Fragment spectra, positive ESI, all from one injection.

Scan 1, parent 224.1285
50.0664  1
58.0657  15 (C3H8N+)
59.0690  2
60.0813  7 (C3H10N+)
73.0287  2 (C3H5O2+)
79.0545  11 (C6H7+)
87.0443  3 (C4H7O2+)
90.9766  3
91.0543  5 (C7H7+)
93.0700  35 (C7H9+)
94.0732  2
101.0600  3 (C5H9O2+)
105.0337  2 (C7H5O+)
111.8459  2
113.9639  5
114.9483  3
119.0494  4 (C8H7O+)
121.0649  23 (C8H9O+)
122.0683  3
137.9645  7
141.9588  4
149.0235  3
153.9592  3
154.9091  1
155.9750  17
156.9831  7
159.9458  3
159.9692  4
165.0548  39 (C9H9O3+ (C3H9N lost))
166.0582  4
174.9931  3
177.9565  7
182.9621  4
200.9727  12
201.9737  2
224.1285  100 (C12H18NO3+ precursor)
-> Composition C12H18NO3+; not identified further. Retention 0.1 min.

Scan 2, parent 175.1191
60.0561  74
70.0655  100 (C4H8N+)
71.0688  4
72.0811  7 (C4H10N+)
112.0871  8 (C5H10N3+ (CH5NO2 lost))
113.0711  8 (C5H9N2O+ (CH6N2O lost))
115.0868  5 (C5H11N2O+ (CH4N2O lost))
116.0708  66 (C5H10NO2+ (piece *CCCC(N)C(=O)O))
117.0741  4
130.0977  25 (C5H12N3O+ (CH3NO lost))
157.1086  5 (C6H13N4O+ (H2O lost))
158.0926  23 (C6H12N3O2+ (NH3 lost))
159.0766  13
175.1191  84 (C6H15N4O2+ precursor)
-> [M+H]+, C6H14N4O2, N=C(N)NCCCC(N)C(=O)O, Arginine [level 2]. Retention 0.2 min.

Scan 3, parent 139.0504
74.0968  6
93.0449  8 (C5H5N2+ (CH2O2 lost))
95.0605  14 (C5H7N2+ (CO2 lost))
121.0398  68 (C6H5N2O+ (H2O lost))
121.0649  10
122.0432  4
139.0504  100 (C6H7N2O2+ precursor)
-> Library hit: Urocanic acid; C6H6N2O2; [M+H]+; O=C(O)C=Cc1c[nH]cn1. Retention 0.3 min.

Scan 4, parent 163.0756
56.0500  8
61.0112  4
69.0338  4
84.9599  4
85.0286  6 (C4H5O2+ (C6H6 lost))
88.0396  4
104.0530  6
105.0337  100 (C7H5O+ (C3H6O lost))
106.0370  7
116.0707  8
147.0478  7
163.0755  23 (C10H11O2+ precursor)
-> Composition C10H11O2+; not identified further. May be an in-source fragment. Retention 0.4 min.

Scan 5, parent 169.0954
70.0656  12 (C4H8N+ (C4H5NO2 lost))
81.0701  31 (C6H9+ (C2H4N2O2 lost))
83.0860  8 (C6H11+ (C2H2N2O2 lost))
86.0966  9 (C5H12N+ (C3HNO2 lost))
86.9559  9
88.9528  17
93.0700  13 (C7H9+ (CH4N2O2 lost))
95.0129  13 (C5H3O2+ (C3H10N2 lost))
95.0857  11 (C7H11+ (CH2N2O2 lost))
100.1121  10
107.0856  10
109.0285  11 (C6H5O2+ (C2H8N2 lost))
109.0650  96 (C7H9O+ (CH4N2O lost))
110.0089  15
111.0442  41 (C6H7O2+ (C2H6N2 lost))
111.0805  16 (C7H11O+ (CH2N2O lost))
118.0349  12
120.0809  52
121.0844  23
122.0876  46
123.0555  13 (C6H7N2O+ (C2H6O lost))
123.0806  32
124.0395  12 (C6H6NO2+ (C2H7N lost))
124.0758  16 (C7H10NO+ (CH3NO lost))
124.1123  9
127.0755  13 (C7H11O2+ (CH2N2 lost))
128.0194  44
128.9509  7
134.0602  14 (C8H8NO+ (H2O + NH3 lost))
139.0392  21
146.0300  29
147.0251  9
151.0869  16 (C8H11N2O+ (H2O lost))
152.0708  100 (C8H10NO2+ (NH3 lost))
153.0740  9
169.0974  35 (C8H13N2O2+ precursor)
-> Composition C8H13N2O2+; not identified further. Retention 0.5 min.

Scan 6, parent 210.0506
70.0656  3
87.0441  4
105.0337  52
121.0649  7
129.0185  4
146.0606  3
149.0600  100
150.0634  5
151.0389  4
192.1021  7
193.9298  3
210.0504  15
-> No annotation. Retention 0.5 min.

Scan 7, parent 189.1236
69.0703  4
70.0655  10 (C4H8N+)
71.0496  10 (C4H7O+)
75.0557  7 (C2H7N2O+)
76.0397  5 (C2H6NO2+)
81.0701  3
84.0810  5 (C5H10N+)
86.0967  100 (C5H12N+)
95.0857  4
97.0650  4
100.0759  5 (C5H10NO+ (C3H7NO2 lost))
107.0857  3
111.0806  6 (C7H11O+ (CH6N2O2 lost))
116.0709  4
125.0963  4
130.0501  3
130.0865  4 (C6H12NO2+ (C2H5NO lost))
132.1021  66 (C6H14NO2+ (C2H3NO lost))
133.1057  4
143.1182  61 (C7H15N2O+ (CH2O2 lost))
144.1214  5
153.0914  4
162.1028  8
172.0975  3
189.1239  4 (C8H17N2O3+ precursor)
-> Likely formula C8H16N2O3 ([M+H]+, ion C8H17N2O3+). Retention 0.5 min.
Possible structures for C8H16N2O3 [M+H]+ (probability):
  Gly-Ile, CCC(C)C(NC(=O)CN)C(=O)O, p=15%
  Gly-Leu, CC(C)CC(NC(=O)CN)C(=O)O, p=12%
  none of these, p=73%

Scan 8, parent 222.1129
58.0657  60 (C3H8N+)
59.0736  4
60.0813  7 (C3H10N+)
73.0288  3 (C3H5O2+)
79.0545  6 (C6H7+)
87.0441  3 (C4H7O2+)
91.0543  21 (C7H7+)
93.0701  23 (C7H9+)
101.0599  11 (C5H9O2+)
105.0336  4 (C7H5O+)
113.9640  4
118.0415  3
119.0494  56 (C8H7O+)
120.0526  6
120.0809  11 (C8H10N+)
121.0649  14 (C8H9O+)
132.0676  2
135.0442  12 (C8H7O2+ (C4H9NO lost))
137.9644  5
141.9588  3
149.0237  8 (C8H5O3+ (C4H11N lost))
155.9748  9
156.9828  3
162.0650  2
163.0391  8 (C9H7O3+ (C3H9N lost))
165.0549  29 (C9H9O3+ (C3H7N lost))
176.1075  8 (C11H14NO+ (CH2O2 lost))
177.9565  5
178.1229  46 (C11H16NO+ (CO2 lost))
179.1267  4
181.0478  2
182.9622  3
193.8850  2
200.9724  7
206.9698  2
222.1129  100 (C12H16NO3+ precursor)
-> Composition C12H16NO3+; not identified further. Retention 0.7 min.

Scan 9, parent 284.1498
61.9011  6
91.8903  7
105.0337  18 (C7H5O+)
105.0701  39 (C8H9+)
134.0965  35 (C9H12N+)
146.0607  18 (C9H8NO+)
157.1070  9
163.0756  35 (C10H11O2+)
188.0707  52 (C11H10NO2+ (C3H12O3 lost))
205.0980  11
221.1092  8
236.2682  8
248.1276  10 (C14H18NO3+ (2 H2O lost))
266.1392  100 (C14H20NO4+ (H2O lost))
267.1423  13
284.1491  12 (C14H22NO5+ precursor)
-> Likely formula C14H21NO5 ([M+H]+, ion C14H22NO5+). Retention 0.7 min.

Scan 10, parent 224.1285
58.0656  14 (C3H8N+)
60.0813  12 (C3H10N+)
60.8984  1
73.0287  2 (C3H5O2+)
73.0648  1
79.0545  9 (C6H7+)
87.0443  3 (C4H7O2+)
91.0543  4 (C7H7+)
93.0700  40 (C7H9+)
94.0734  2
95.0490  2 (C6H7O+)
101.0598  5 (C5H9O2+)
113.9638  5
114.9482  2
120.0810  12 (C8H10N+)
121.0650  21 (C8H9O+)
122.0681  2
132.0351  1
137.9644  5
141.9587  4
149.0236  2
155.9750  8
156.9827  3
159.9690  3
165.0549  41 (C9H9O3+ (C3H9N lost))
166.0581  4
166.0863  5 (C9H12NO2+ (C3H6O lost))
177.1023  3
177.9567  6
179.1264  2
182.1319  1
195.2106  2
200.9726  7
224.1284  100 (C12H18NO3+ precursor)
-> Composition C12H18NO3+; not identified further. Retention 0.8 min.

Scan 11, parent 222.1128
58.0657  49 (C3H8N+)
59.0735  4
60.0813  6 (C3H10N+)
79.0545  8 (C6H7+)
91.0543  18 (C7H7+)
93.0700  21 (C7H9+)
101.0598  9 (C5H9O2+)
113.9640  4
119.0493  54 (C8H7O+)
120.0527  6
120.0809  42 (C8H10N+)
121.0649  15 (C8H9O+)
123.0688  2
135.0443  12 (C8H7O2+ (C4H9NO lost))
141.9591  5
146.0983  2
149.0237  6 (C8H5O3+ (C4H11N lost))
155.9749  12
156.9827  5
158.0601  4 (C10H8NO+ (C2H8O2 lost))
159.9462  4
159.9692  3
163.0390  10 (C9H7O3+ (C3H9N lost))
163.0757  3 (C10H11O2+ (C2H5NO lost))
165.0548  28 (C9H9O3+ (C3H7N lost))
166.0864  21 (C9H12NO2+ (C3H4O lost))
175.0867  5
176.0903  3
177.0547  3 (C10H9O3+ (C2H7N lost))
177.1027  9
177.9565  5
178.1228  51 (C11H16NO+ (CO2 lost))
179.1263  4
182.9620  3
200.9726  6
222.1128  100 (C12H16NO3+ precursor)
-> Composition C12H16NO3+; not identified further. Retention 0.9 min.

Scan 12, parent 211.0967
105.0337  50 (C7H5O+)
106.0370  7
149.0600  100 (C9H9O2+ (C2H6O2 lost))
150.0633  12
-> Likely formula C11H14O4 ([M+H]+, ion C11H15O4+). Class: Benzene and substituted derivatives. Retention 0.9 min.
Possible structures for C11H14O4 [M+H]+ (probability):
  2-(2-Hydroxyethoxy)ethyl benzoate, O=C(OCCOCCO)c1ccccc1, p=56%
  none of these, p=44%

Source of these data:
Organism or sample type: Mus musculus
Acquired on: Q Exactive
Run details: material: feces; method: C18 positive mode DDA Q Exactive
Dataset: Maternal Infant Mouse Antibiotics
